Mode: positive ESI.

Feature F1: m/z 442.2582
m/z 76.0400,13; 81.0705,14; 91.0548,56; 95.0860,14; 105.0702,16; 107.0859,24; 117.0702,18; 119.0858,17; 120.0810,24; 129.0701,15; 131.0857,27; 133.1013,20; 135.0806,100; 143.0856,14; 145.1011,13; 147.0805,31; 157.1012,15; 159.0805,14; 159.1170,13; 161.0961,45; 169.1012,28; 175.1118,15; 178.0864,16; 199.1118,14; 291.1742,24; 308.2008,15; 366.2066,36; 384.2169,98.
Tentative composition C26H36NO5+. Estimated probability 0.82. It comes off at 10.7 min.
Fragment ions: 384.2169 C23H30NO4+; 366.2066 C23H28NO3+; 308.2008 C21H26NO+; 291.1742 C21H23O+; 199.1118 C14H15O+; 178.0864 C10H12NO2+; 175.1118 C12H15O+; 169.1012 C13H13+; 161.0961 C11H13O+; 159.1170 C12H15+; 159.0805 C11H11O+; 157.1012 C12H13+; 147.0805 C10H11O+; 145.1011 C11H13+; 143.0856 C11H11+; 135.0806 C9H11O+; 133.1013 C10H13+; 131.0857 C10H11+; 129.0701 C10H9+; 120.0810 C8H10N+; 119.0858 C9H11+; 117.0702 C9H9+; 107.0859 C8H11+; 105.0702 C8H9+; 95.0860 C7H11+; 91.0548 C7H7+; 81.0705 C6H9+; 76.0400 C2H6NO2+

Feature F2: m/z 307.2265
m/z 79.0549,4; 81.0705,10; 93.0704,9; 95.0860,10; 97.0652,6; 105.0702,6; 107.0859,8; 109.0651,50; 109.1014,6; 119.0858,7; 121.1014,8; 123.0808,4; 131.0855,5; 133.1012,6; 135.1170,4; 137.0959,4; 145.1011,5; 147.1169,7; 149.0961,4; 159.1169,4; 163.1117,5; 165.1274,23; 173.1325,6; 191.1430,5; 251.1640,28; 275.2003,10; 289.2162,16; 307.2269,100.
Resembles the [M+H-H2O]+ spectrum of 2-Methyl-6-methylidene-9-propan-2-yl-11-oxatricyclo[6.2.1.01,5]undecan-8-ol (C=C1CC2(O)OC3(CC2C(C)C)C(C)CCC13, m/z 219.1743); the precursor differs by +C4H8O2. (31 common, 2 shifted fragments) Ion formula C19H31O3+. The scaffold is a hypothesis. It comes off at 10.7 min.
Fragment ions: 307.2269 precursor; 289.2162 C19H29O2+; 251.1640 C15H23O3+; 191.1430 C13H19O+; 173.1325 C13H17+; 163.1117 C11H15O+; 159.1169 C12H15+; 149.0961 C10H13O+; 147.1169 C11H15+; 145.1011 C11H13+; 137.0959 C9H13O+; 135.1170 C10H15+; 133.1012 C10H13+; 131.0855 C10H11+; 123.0808 C8H11O+; 121.1014 C9H13+; 119.0858 C9H11+; 109.1014 C8H13+; 109.0651 C7H9O+; 107.0859 C8H11+; 105.0702 C8H9+; 97.0652 C6H9O+; 95.0860 C7H11+; 93.0704 C7H9+; 81.0705 C6H9+; 79.0549 C6H7+

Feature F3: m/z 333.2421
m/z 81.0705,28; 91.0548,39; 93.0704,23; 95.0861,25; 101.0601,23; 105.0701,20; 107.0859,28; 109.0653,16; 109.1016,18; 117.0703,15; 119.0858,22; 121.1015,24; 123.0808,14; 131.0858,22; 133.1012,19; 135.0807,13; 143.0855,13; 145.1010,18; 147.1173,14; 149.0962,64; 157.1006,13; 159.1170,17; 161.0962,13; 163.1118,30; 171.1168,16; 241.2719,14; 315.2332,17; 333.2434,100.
The ion is C21H33O3+. Estimated probability 1.00. It comes off at 10.7 min.
Fragment ions: 333.2434 precursor; 315.2332 C21H31O2+; 171.1168 C13H15+; 163.1118 C11H15O+; 161.0962 C11H13O+; 159.1170 C12H15+; 157.1006 C12H13+; 149.0962 C10H13O+; 147.1173 C11H15+; 145.1010 C11H13+; 143.0855 C11H11+; 135.0807 C9H11O+; 133.1012 C10H13+; 131.0858 C10H11+; 123.0808 C8H11O+; 121.1015 C9H13+; 119.0858 C9H11+; 117.0703 C9H9+; 109.1016 C8H13+; 109.0653 C7H9O+; 107.0859 C8H11+; 105.0701 C8H9+; 101.0601 C5H9O2+; 95.0861 C7H11+; 93.0704 C7H9+; 91.0548 C7H7+; 81.0705 C6H9+

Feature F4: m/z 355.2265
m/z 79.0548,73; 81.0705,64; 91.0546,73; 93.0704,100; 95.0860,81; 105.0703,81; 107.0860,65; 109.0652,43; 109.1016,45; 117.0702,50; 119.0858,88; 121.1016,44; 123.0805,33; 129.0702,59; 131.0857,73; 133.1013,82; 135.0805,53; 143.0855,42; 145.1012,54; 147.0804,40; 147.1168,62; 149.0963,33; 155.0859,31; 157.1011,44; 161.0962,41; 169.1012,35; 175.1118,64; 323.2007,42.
The ion is C23H31O3+. Estimated probability 0.99. It comes off at 10.7 min.
Fragment ions: 323.2007 C22H27O2+; 175.1118 C12H15O+; 169.1012 C13H13+; 161.0962 C11H13O+; 157.1011 C12H13+; 155.0859 C12H11+; 149.0963 C10H13O+; 147.1168 C11H15+; 147.0804 C10H11O+; 145.1012 C11H13+; 143.0855 C11H11+; 135.0805 C9H11O+; 133.1013 C10H13+; 131.0857 C10H11+; 129.0702 C10H9+; 123.0805 C8H11O+; 121.1016 C9H13+; 119.0858 C9H11+; 117.0702 C9H9+; 109.1016 C8H13+; 109.0652 C7H9O+; 107.0860 C8H11+; 105.0703 C8H9+; 95.0860 C7H11+; 93.0704 C7H9+; 91.0546 C7H7+; 81.0705 C6H9+; 79.0548 C6H7+

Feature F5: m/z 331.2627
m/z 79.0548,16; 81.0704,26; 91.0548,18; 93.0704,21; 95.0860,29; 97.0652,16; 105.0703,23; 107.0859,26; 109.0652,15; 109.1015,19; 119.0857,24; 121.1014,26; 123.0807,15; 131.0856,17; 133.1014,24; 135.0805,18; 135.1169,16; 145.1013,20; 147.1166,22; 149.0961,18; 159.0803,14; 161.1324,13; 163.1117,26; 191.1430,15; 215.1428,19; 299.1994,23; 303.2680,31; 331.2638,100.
The ion is C22H35O2+. Estimated probability 1.00. It comes off at 10.8 min.
Fragment ions: 331.2638 precursor; 303.2680 C21H35O+; 215.1428 C15H19O+; 191.1430 C13H19O+; 163.1117 C11H15O+; 161.1324 C12H17+; 159.0803 C11H11O+; 149.0961 C10H13O+; 147.1166 C11H15+; 145.1013 C11H13+; 135.1169 C10H15+; 135.0805 C9H11O+; 133.1014 C10H13+; 131.0856 C10H11+; 123.0807 C8H11O+; 121.1014 C9H13+; 119.0857 C9H11+; 109.1015 C8H13+; 109.0652 C7H9O+; 107.0859 C8H11+; 105.0703 C8H9+; 97.0652 C6H9O+; 95.0860 C7H11+; 93.0704 C7H9+; 91.0548 C7H7+; 81.0704 C6H9+; 79.0548 C6H7+

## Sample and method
Source given for the study: environmental samples
Mass spectrometer: Q Exactive
Material: seawater dissolved organic matter
Extract: PPL solid-phase extraction
Study: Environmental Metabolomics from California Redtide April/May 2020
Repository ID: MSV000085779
